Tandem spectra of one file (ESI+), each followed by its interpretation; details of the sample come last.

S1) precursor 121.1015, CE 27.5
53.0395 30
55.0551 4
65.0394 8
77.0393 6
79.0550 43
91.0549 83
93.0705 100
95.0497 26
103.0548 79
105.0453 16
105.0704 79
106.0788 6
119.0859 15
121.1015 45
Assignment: Ion formula C9H13+; adduct and structure open. Estimated probability 0.96.
Peak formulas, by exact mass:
53.0395 = C4H5+ (C5H8 lost)
55.0551 = C4H7+ (C5H6 lost)
65.0394 = C5H5+ (C4H8 lost)
77.0393 = C6H5+ (C3H8 lost)
79.0550 = C6H7+ (C3H6 lost)
91.0549 = C7H7+ (C2H6 lost)
93.0705 = C7H9+ (C2H4 lost)
105.0704 = C8H9+ (CH4 lost)
121.1015 = C9H13+ (precursor)

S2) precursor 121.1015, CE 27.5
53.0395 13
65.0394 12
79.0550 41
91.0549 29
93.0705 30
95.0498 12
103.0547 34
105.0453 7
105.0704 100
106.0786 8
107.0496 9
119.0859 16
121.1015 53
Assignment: Ion formula C9H13+; adduct and structure open. Estimated probability 1.00.
Peak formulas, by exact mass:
53.0395 = C4H5+ (C5H8 lost)
65.0394 = C5H5+ (C4H8 lost)
79.0550 = C6H7+ (C3H6 lost)
91.0549 = C7H7+ (C2H6 lost)
93.0705 = C7H9+ (C2H4 lost)
105.0704 = C8H9+ (CH4 lost)
121.1015 = C9H13+ (precursor)

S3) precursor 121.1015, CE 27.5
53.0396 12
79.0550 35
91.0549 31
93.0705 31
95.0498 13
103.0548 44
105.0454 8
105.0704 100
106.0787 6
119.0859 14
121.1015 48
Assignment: Ion formula C9H13+; adduct and structure open. Likely class: Benzene and substituted derivatives. Estimated probability 1.00.
Peak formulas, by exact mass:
53.0396 = C4H5+ (C5H8 lost)
79.0550 = C6H7+ (C3H6 lost)
91.0549 = C7H7+ (C2H6 lost)
93.0705 = C7H9+ (C2H4 lost)
105.0704 = C8H9+ (CH4 lost)
121.1015 = C9H13+ (precursor)

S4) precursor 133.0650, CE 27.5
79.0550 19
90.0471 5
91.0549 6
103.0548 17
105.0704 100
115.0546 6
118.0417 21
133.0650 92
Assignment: Ion formula C9H9O+; adduct and structure open. Estimated probability 1.00.
Peak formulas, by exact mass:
79.0550 = C6H7+ (C3H2O lost)
91.0549 = C7H7+ (C2H2O lost)
103.0548 = C8H7+ (CH2O lost)
105.0704 = C8H9+ (CO lost)
115.0546 = C9H7+ (H2O lost)
118.0417 = C8H6O+•
133.0650 = C9H9O+ (precursor)

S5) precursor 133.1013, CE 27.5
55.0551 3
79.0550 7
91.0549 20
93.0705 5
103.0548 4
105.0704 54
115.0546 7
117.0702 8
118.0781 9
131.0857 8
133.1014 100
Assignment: Ion formula C10H13+; adduct and structure open. Likely class: Benzene and substituted derivatives. Estimated probability 1.00.
Peak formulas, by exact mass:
55.0551 = C4H7+ (C6H6 lost)
79.0550 = C6H7+ (C4H6 lost)
91.0549 = C7H7+ (C3H6 lost)
93.0705 = C7H9+ (C3H4 lost)
103.0548 = C8H7+ (C2H6 lost)
105.0704 = C8H9+ (C2H4 lost)
117.0702 = C9H9+ (CH4 lost)
118.0781 = C9H10+•
133.1014 = C10H13+ (precursor)

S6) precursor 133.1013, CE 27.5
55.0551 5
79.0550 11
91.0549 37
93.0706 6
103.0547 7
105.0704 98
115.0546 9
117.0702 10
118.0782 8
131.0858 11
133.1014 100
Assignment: Ion formula C10H13+; adduct and structure open. Likely class: Benzene and substituted derivatives. Estimated probability 1.00.
Peak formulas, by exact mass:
55.0551 = C4H7+ (C6H6 lost)
79.0550 = C6H7+ (C4H6 lost)
91.0549 = C7H7+ (C3H6 lost)
93.0706 = C7H9+ (C3H4 lost)
103.0547 = C8H7+ (C2H6 lost)
105.0704 = C8H9+ (C2H4 lost)
117.0702 = C9H9+ (CH4 lost)
133.1014 = C10H13+ (precursor)

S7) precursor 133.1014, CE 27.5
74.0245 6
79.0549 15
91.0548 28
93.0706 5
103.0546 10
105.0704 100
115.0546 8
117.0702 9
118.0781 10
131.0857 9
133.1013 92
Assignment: Ion formula C10H13+; adduct and structure open. Estimated probability 1.00.
Peak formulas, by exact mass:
79.0549 = C6H7+ (C4H6 lost)
91.0548 = C7H7+ (C3H6 lost)
93.0706 = C7H9+ (C3H4 lost)
103.0546 = C8H7+ (C2H6 lost)
105.0704 = C8H9+ (C2H4 lost)
117.0702 = C9H9+ (CH4 lost)
133.1013 = C10H13+ (precursor)

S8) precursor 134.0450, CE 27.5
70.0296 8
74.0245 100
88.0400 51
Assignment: [M+H]+ of C4H7NO4: Aspartic acid, NC(CC(=O)O)C(=O)O. Likely class: Carboxylic acids and derivatives. Estimated probability 0.97.
Peak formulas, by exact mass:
70.0296 = C3H4NO+ (CH2O2 + H2O lost)
74.0245 = C2H4NO2+ (C2H4O2 lost)
88.0400 = C3H6NO2+ (CH2O2 lost)
Candidates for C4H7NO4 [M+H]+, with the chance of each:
0.97 Aspartic acid, NC(CC(=O)O)C(=O)O
0.03 none of these

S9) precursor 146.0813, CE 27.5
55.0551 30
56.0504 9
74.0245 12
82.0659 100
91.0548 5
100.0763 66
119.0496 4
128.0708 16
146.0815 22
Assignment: Likely formula C6H11NO3 ([M+H]+, ion C6H12NO3+). Estimated probability 0.98.
Peak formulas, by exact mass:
55.0551 = C4H7+ (C2H5NO3 lost)
56.0504 = C3H6N+ (C3H6O3 lost)
74.0245 = C2H4NO2+ (C4H8O lost)
82.0659 = C5H8N+ (CH2O2 + H2O lost)
100.0763 = C5H10NO+ (CH2O2 lost)
128.0708 = C6H10NO2+ (H2O lost)
146.0815 = C6H12NO3+ (precursor)
Candidates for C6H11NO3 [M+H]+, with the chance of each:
0.18 O=C(O)C1CC(O)CCN1
0.10 O=C(O)C1CCC(O)CN1
0.72 none of these

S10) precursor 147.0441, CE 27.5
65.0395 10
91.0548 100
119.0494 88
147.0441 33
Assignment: Ion formula C9H7O2+; adduct and structure open. Estimated probability 1.00.
Peak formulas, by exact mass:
65.0395 = C5H5+ (C4H2O2 lost)
91.0548 = C7H7+ (C2O2 lost)
119.0494 = C8H7O+ (CO lost)
147.0441 = C9H7O2+ (precursor)

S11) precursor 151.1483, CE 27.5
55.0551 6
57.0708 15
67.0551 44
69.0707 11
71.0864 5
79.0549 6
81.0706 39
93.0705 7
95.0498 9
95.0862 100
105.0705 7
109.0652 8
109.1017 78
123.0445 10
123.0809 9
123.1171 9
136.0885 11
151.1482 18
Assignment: Ion formula C11H19+; adduct and structure open. Estimated probability 1.00.
Peak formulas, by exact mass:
55.0551 = C4H7+ (C7H12 lost)
57.0708 = C4H9+ (C7H10 lost)
67.0551 = C5H7+ (C6H12 lost)
69.0707 = C5H9+ (C6H10 lost)
71.0864 = C5H11+ (C6H8 lost)
79.0549 = C6H7+ (C5H12 lost)
81.0706 = C6H9+ (C5H10 lost)
93.0705 = C7H9+ (C4H10 lost)
95.0862 = C7H11+ (C4H8 lost)
109.1017 = C8H13+ (C3H6 lost)
123.1171 = C9H15+ (C2H4 lost)
151.1482 = C11H19+ (precursor)

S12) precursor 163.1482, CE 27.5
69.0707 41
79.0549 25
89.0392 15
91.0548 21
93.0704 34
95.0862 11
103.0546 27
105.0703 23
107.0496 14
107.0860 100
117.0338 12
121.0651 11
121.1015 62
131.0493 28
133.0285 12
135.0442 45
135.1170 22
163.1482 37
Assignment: Ion formula C12H19+; adduct and structure open. Estimated probability 1.00.
Peak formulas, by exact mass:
69.0707 = C5H9+ (C7H10 lost)
79.0549 = C6H7+ (C6H12 lost)
91.0548 = C7H7+ (C5H12 lost)
93.0704 = C7H9+ (C5H10 lost)
95.0862 = C7H11+ (C5H8 lost)
105.0703 = C8H9+ (C4H10 lost)
107.0860 = C8H11+ (C4H8 lost)
121.1015 = C9H13+ (C3H6 lost)
135.1170 = C10H15+ (C2H4 lost)
163.1482 = C12H19+ (precursor)

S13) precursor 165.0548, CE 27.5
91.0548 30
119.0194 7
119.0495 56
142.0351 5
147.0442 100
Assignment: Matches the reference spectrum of p-coumaric acid. Formula C9H8O3, ion [M+H]+, structure c1cc(C=CC(=O)O)ccc1O. Ambiguous: 3-hydroxycinnamic acid (O=C(O)C=Cc1cccc(O)c1) fits too. Belongs to Phenylpropanoids and polyketides > Cinnamic acids and derivatives.
Peak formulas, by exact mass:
91.0548 = C7H7+ (C2H2O3 lost)
119.0495 = C8H7O+ (CH2O2 lost)
147.0442 = C9H7O2+ (H2O lost)

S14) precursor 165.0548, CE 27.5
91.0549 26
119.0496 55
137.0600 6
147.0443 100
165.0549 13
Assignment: Putatively p-coumaric acid (C9H8O3, [M+H]+): O=C(O)C=Cc1ccc(O)cc1 The spectrum does not separate it from 3-hydroxycinnamic acid (O=C(O)C=Cc1cccc(O)c1). Belongs to Phenylpropanoids and polyketides / Cinnamic acids and derivatives.
Peak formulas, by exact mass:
91.0549 = C7H7+ (C2H2O3 lost)
119.0496 = C8H7O+ (CH2O2 lost)
147.0443 = C9H7O2+ (H2O lost)
165.0549 = C9H9O3+ (precursor)

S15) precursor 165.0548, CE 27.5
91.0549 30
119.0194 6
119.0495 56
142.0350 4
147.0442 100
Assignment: [M+H]+ of p-coumaric acid (C9H8O3); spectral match. O=C(O)C=Cc1ccc(O)cc1 The spectrum does not separate it from 3-hydroxycinnamic acid (O=C(O)C=Cc1cccc(O)c1).
Peak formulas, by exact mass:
91.0549 = C7H7+ (C2H2O3 lost)
119.0495 = C8H7O+ (CH2O2 lost)
147.0442 = C9H7O2+ (H2O lost)

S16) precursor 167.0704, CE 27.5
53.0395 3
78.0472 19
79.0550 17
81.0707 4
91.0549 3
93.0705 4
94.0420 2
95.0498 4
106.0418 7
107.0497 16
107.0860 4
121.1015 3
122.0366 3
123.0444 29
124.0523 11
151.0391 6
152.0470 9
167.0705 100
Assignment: Ion formula C9H11O3+; adduct and structure open. Estimated probability 1.00.
Peak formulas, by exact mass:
53.0395 = C4H5+ (C5H6O3 lost)
78.0472 = C6H6+•
79.0550 = C6H7+ (C3H4O3 lost)
81.0707 = C6H9+ (C3H2O3 lost)
91.0549 = C7H7+ (C2H4O3 lost)
93.0705 = C7H9+ (C2H2O3 lost)
95.0498 = C6H7O+ (C3H4O2 lost)
106.0418 = C7H6O+•
107.0497 = C7H7O+ (C2H4O2 lost)
123.0444 = C7H7O2+ (C2H4O lost)
124.0523 = C7H8O2+•
151.0391 = C8H7O3+ (CH4 lost)
152.0470 = C8H8O3+•
167.0705 = C9H11O3+ (precursor)
Candidates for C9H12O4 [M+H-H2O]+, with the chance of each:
0.29 COc1cc(CO)cc(OC)c1O
0.71 none of these

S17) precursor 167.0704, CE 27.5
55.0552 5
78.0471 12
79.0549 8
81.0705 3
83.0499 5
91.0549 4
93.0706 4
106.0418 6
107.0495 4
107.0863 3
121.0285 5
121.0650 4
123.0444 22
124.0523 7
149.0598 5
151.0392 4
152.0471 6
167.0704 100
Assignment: Ion formula C9H11O3+; adduct and structure open. Estimated probability 1.00.
Peak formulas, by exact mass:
55.0552 = C4H7+ (C5H4O3 lost)
78.0471 = C6H6+•
79.0549 = C6H7+ (C3H4O3 lost)
81.0705 = C6H9+ (C3H2O3 lost)
83.0499 = C5H7O+ (C4H4O2 lost)
91.0549 = C7H7+ (C2H4O3 lost)
93.0706 = C7H9+ (C2H2O3 lost)
106.0418 = C7H6O+•
107.0495 = C7H7O+ (C2H4O2 lost)
121.0285 = C7H5O2+ (C2H6O lost)
121.0650 = C8H9O+ (CH2O2 lost)
123.0444 = C7H7O2+ (C2H4O lost)
124.0523 = C7H8O2+•
149.0598 = C9H9O2+ (H2O lost)
151.0392 = C8H7O3+ (CH4 lost)
152.0471 = C8H8O3+•
167.0704 = C9H11O3+ (precursor)
Candidates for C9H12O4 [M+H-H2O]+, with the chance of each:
0.29 COc1cc(CO)cc(OC)c1O
0.71 none of these

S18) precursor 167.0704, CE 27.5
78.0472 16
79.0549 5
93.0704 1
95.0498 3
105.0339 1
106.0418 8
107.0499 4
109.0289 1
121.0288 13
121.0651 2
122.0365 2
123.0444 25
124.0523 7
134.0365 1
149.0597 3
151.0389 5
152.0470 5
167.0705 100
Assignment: Ion formula C9H11O3+; adduct and structure open. Estimated probability 1.00.
Peak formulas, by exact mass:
78.0472 = C6H6+•
79.0549 = C6H7+ (C3H4O3 lost)
93.0704 = C7H9+ (C2H2O3 lost)
95.0498 = C6H7O+ (C3H4O2 lost)
105.0339 = C7H5O+ (C2H6O2 lost)
106.0418 = C7H6O+•
107.0499 = C7H7O+ (C2H4O2 lost)
109.0289 = C6H5O2+ (C3H6O lost)
121.0288 = C7H5O2+ (C2H6O lost)
121.0651 = C8H9O+ (CH2O2 lost)
123.0444 = C7H7O2+ (C2H4O lost)
124.0523 = C7H8O2+•
149.0597 = C9H9O2+ (H2O lost)
151.0389 = C8H7O3+ (CH4 lost)
152.0470 = C8H8O3+•
167.0705 = C9H11O3+ (precursor)
Candidates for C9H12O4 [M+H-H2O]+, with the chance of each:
0.29 COc1cc(CO)cc(OC)c1O
0.71 none of these

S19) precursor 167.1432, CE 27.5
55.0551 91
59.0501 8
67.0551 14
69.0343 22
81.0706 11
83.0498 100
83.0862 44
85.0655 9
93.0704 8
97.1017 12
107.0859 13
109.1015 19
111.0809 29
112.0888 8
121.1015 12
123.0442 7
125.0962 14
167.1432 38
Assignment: Likely formula C11H18O ([M+H]+, ion C11H19O+). Estimated probability 0.98.
Peak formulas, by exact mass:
55.0551 = C4H7+ (C7H12O lost)
59.0501 = C3H7O+ (C8H12 lost)
67.0551 = C5H7+ (C6H12O lost)
69.0343 = C4H5O+ (C7H14 lost)
81.0706 = C6H9+ (C5H10O lost)
83.0498 = C5H7O+ (C6H12 lost)
83.0862 = C6H11+ (C5H8O lost)
85.0655 = C5H9O+ (C6H10 lost)
93.0704 = C7H9+ (C4H10O lost)
97.1017 = C7H13+ (C4H6O lost)
107.0859 = C8H11+ (C3H8O lost)
109.1015 = C8H13+ (C3H6O lost)
111.0809 = C7H11O+ (C4H8 lost)
121.1015 = C9H13+ (C2H6O lost)
125.0962 = C8H13O+ (C3H6 lost)
167.1432 = C11H19O+ (precursor)

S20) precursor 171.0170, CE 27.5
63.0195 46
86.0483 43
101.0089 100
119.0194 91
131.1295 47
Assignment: Unassigned.

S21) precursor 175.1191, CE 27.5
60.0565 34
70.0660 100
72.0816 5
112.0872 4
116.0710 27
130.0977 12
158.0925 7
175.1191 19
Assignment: [M+H]+, C6H14N4O2, N=C(N)NCCCC(N)C(=O)O, Arginine [level 2] No standard was run, so an isomer is possible. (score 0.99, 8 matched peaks).
Peak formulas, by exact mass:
70.0660 = C4H8N+ (C2H7N3O2 lost)
72.0816 = C4H10N+ (C2H5N3O2 lost)
112.0872 = C5H10N3+ (CH5NO2 lost)
116.0710 = C5H10NO2+ (*CCCC(N)C(=O)O)
130.0977 = C5H12N3O+ (CH3NO lost)
158.0925 = C6H12N3O2+ (NH3 lost)
175.1191 = C6H15N4O2+ (precursor)

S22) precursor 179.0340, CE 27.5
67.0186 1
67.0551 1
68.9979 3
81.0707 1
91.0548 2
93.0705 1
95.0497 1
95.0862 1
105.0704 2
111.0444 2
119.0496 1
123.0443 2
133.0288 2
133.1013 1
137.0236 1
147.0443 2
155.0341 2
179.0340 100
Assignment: Likely formula C9H6O4 ([M+H]+, ion C9H7O4+). Estimated probability 0.98.
Peak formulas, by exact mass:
67.0186 = C4H3O+ (C5H4O3 lost)
68.9979 = C3HO2+ (C6H6O2 lost)
91.0548 = C7H7+ (C2O4 lost)
95.0497 = C6H7O+ (C3O3 lost)
123.0443 = C7H7O2+ (C2O2 lost)
133.0288 = C8H5O2+ (CH2O2 lost)
137.0236 = C7H5O3+ (C2H2O lost)
179.0340 = C9H7O4+ (precursor)
Candidates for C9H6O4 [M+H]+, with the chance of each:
0.20 5,7-Dihydroxychromone, O=c1ccoc2cc(O)cc(O)c12
0.03 6,8-dihydroxychromen-4-one, O=c1ccoc2c(O)cc(O)cc12
0.77 none of these

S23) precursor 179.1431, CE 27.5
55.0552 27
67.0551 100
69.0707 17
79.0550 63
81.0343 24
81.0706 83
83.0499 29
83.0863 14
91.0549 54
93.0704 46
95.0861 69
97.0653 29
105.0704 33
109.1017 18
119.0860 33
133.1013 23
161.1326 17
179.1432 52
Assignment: Ion formula C12H19O+; adduct and structure open. Estimated probability 1.00.
Peak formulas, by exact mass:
55.0552 = C4H7+ (C8H12O lost)
67.0551 = C5H7+ (C7H12O lost)
69.0707 = C5H9+ (C7H10O lost)
79.0550 = C6H7+ (C6H12O lost)
81.0343 = C5H5O+ (C7H14 lost)
81.0706 = C6H9+ (C6H10O lost)
83.0499 = C5H7O+ (C7H12 lost)
83.0863 = C6H11+ (C6H8O lost)
91.0549 = C7H7+ (C5H12O lost)
93.0704 = C7H9+ (C5H10O lost)
95.0861 = C7H11+ (C5H8O lost)
97.0653 = C6H9O+ (C6H10 lost)
105.0704 = C8H9+ (C4H10O lost)
109.1017 = C8H13+ (C4H6O lost)
119.0860 = C9H11+ (C3H8O lost)
133.1013 = C10H13+ (C2H6O lost)
161.1326 = C12H17+ (H2O lost)
179.1432 = C12H19O+ (precursor)

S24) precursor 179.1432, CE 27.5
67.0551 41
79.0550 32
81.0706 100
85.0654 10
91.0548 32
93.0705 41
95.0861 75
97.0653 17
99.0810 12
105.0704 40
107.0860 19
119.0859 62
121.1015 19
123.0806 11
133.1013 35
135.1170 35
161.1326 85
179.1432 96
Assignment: Ion formula C12H19O+; adduct and structure open. Estimated probability 1.00.
Peak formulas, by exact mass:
67.0551 = C5H7+ (C7H12O lost)
79.0550 = C6H7+ (C6H12O lost)
81.0706 = C6H9+ (C6H10O lost)
85.0654 = C5H9O+ (C7H10 lost)
91.0548 = C7H7+ (C5H12O lost)
93.0705 = C7H9+ (C5H10O lost)
95.0861 = C7H11+ (C5H8O lost)
97.0653 = C6H9O+ (C6H10 lost)
99.0810 = C6H11O+ (C6H8 lost)
105.0704 = C8H9+ (C4H10O lost)
107.0860 = C8H11+ (C4H8O lost)
119.0859 = C9H11+ (C3H8O lost)
121.1015 = C9H13+ (C3H6O lost)
123.0806 = C8H11O+ (C4H8 lost)
133.1013 = C10H13+ (C2H6O lost)
135.1170 = C10H15+ (C2H4O lost)
161.1326 = C12H17+ (H2O lost)
179.1432 = C12H19O+ (precursor)
Candidates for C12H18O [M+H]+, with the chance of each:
0.11 2-(cyclohexen-1-yl)cyclohexan-1-one, O=C1CCCCC1C1=CCCCC1
0.89 none of these

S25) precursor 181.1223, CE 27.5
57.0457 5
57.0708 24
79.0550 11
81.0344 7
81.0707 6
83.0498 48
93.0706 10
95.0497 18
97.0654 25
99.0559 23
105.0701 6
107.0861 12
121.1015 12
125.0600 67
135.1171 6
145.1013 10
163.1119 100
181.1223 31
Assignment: Likely formula C11H16O2 ([M+H]+, ion C11H17O2+). Estimated probability 0.93.
Peak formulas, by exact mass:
57.0708 = C4H9+ (C7H8O2 lost)
79.0550 = C6H7+ (C5H10O2 lost)
81.0344 = C5H5O+ (C6H12O lost)
81.0707 = C6H9+ (C5H8O2 lost)
83.0498 = C5H7O+ (C6H10O lost)
93.0706 = C7H9+ (C4H8O2 lost)
95.0497 = C6H7O+ (C5H10O lost)
97.0654 = C6H9O+ (C5H8O lost)
105.0701 = C8H9+ (C3H8O2 lost)
107.0861 = C8H11+ (C3H6O2 lost)
121.1015 = C9H13+ (C2H4O2 lost)
125.0600 = C7H9O2+ (C4H8 lost)
135.1171 = C10H15+ (CH2O2 lost)
145.1013 = C11H13+ (2 H2O lost)
163.1119 = C11H15O+ (H2O lost)
181.1223 = C11H17O2+ (precursor)
Candidates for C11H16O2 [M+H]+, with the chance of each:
0.10 3-methyl-1-(7-oxabicyclo[2.2.1]heptan-2-yl)but-2-en-1-one, CC(C)=CC(=O)C1CC2CCC1O2
0.06 2,2-dimethyl-5,6,7,8-tetrahydro-3H-chromen-4-one, CC1(C)CC(=O)C2=C(CCCC2)O1
0.03 CC(C)=CC(=O)CC1CCCC1=O (in silico)
0.81 none of these

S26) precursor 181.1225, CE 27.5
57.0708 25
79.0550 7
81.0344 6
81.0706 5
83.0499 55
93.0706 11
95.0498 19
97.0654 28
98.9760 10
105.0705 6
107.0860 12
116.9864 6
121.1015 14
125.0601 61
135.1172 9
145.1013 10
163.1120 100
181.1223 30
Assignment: Likely formula C11H16O2 ([M+H]+, ion C11H17O2+). Estimated probability 0.96.
Peak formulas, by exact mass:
57.0708 = C4H9+ (C7H8O2 lost)
79.0550 = C6H7+ (C5H10O2 lost)
81.0344 = C5H5O+ (C6H12O lost)
81.0706 = C6H9+ (C5H8O2 lost)
83.0499 = C5H7O+ (C6H10O lost)
93.0706 = C7H9+ (C4H8O2 lost)
95.0498 = C6H7O+ (C5H10O lost)
97.0654 = C6H9O+ (C5H8O lost)
105.0705 = C8H9+ (C3H8O2 lost)
107.0860 = C8H11+ (C3H6O2 lost)
121.1015 = C9H13+ (C2H4O2 lost)
125.0601 = C7H9O2+ (C4H8 lost)
135.1172 = C10H15+ (CH2O2 lost)
145.1013 = C11H13+ (2 H2O lost)
163.1120 = C11H15O+ (H2O lost)
181.1223 = C11H17O2+ (precursor)

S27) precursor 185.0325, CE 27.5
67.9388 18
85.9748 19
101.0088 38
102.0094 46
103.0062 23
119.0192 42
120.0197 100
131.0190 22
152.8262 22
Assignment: No annotation.

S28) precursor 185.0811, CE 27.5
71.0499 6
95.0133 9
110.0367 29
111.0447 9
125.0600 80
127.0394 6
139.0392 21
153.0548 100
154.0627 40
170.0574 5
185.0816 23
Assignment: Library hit: 3,4,5-Trimethoxyphenol; C9H12O4; [M+H]+; COc1cc(O)cc(OC)c1OC. (Phenols).
Peak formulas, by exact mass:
95.0133 = C5H3O2+ (C4H10O2 lost)
110.0367 = C6H6O2+•
111.0447 = C6H7O2+ (C3H6O2 lost)
125.0600 = C7H9O2+ (C2H4O2 lost)
127.0394 = C6H7O3+ (C3H6O lost)
139.0392 = C7H7O3+ (C2H6O lost)
153.0548 = C8H9O3+ (CH4O lost)
154.0627 = C8H10O3+•
185.0816 = C9H13O4+ (precursor)

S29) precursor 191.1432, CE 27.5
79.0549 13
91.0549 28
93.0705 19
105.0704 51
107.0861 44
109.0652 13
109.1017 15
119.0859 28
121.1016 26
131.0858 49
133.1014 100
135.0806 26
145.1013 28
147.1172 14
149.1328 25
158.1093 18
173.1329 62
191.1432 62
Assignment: Ion formula C13H19O+; adduct and structure open. Estimated probability 1.00.
Peak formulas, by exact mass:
79.0549 = C6H7+ (C7H12O lost)
91.0549 = C7H7+ (C6H12O lost)
93.0705 = C7H9+ (C6H10O lost)
105.0704 = C8H9+ (C5H10O lost)
107.0861 = C8H11+ (C5H8O lost)
109.0652 = C7H9O+ (C6H10 lost)
109.1017 = C8H13+ (C5H6O lost)
119.0859 = C9H11+ (C4H8O lost)
121.1016 = C9H13+ (C4H6O lost)
131.0858 = C10H11+ (C3H8O lost)
133.1014 = C10H13+ (C3H6O lost)
135.0806 = C9H11O+ (C4H8 lost)
145.1013 = C11H13+ (C2H6O lost)
147.1172 = C11H15+ (C2H4O lost)
149.1328 = C11H17+ (C2H2O lost)
158.1093 = C12H14+•
173.1329 = C13H17+ (H2O lost)
191.1432 = C13H19O+ (precursor)
Candidates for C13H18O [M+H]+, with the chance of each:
0.25 4-(2,6,6-trimethylcyclohex-2-en-1-ylidene)but-3-en-2-one, CC(=O)C=C=C1C(C)=CCCC1(C)C
0.07 4-(6,6-dimethyl-2-bicyclo[3.1.1]hept-2-enyl)but-3-en-2-one, CC(=O)C=CC1=CCC2CC1C2(C)C
0.04 6,10-dimethylundeca-3,5,7,9-tetraen-2-one, CC(=O)C=CC=C(C)C=CC=C(C)C
0.04 CC(=O)C=CC1=C(C)CC2C1C2(C)C
0.60 none of these

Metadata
Species named by the depositors: Saraca dives
Instrument: Q Exactive
Dataset: Reference metabolome of Saraca dives, several tissues, redundant spectra removed
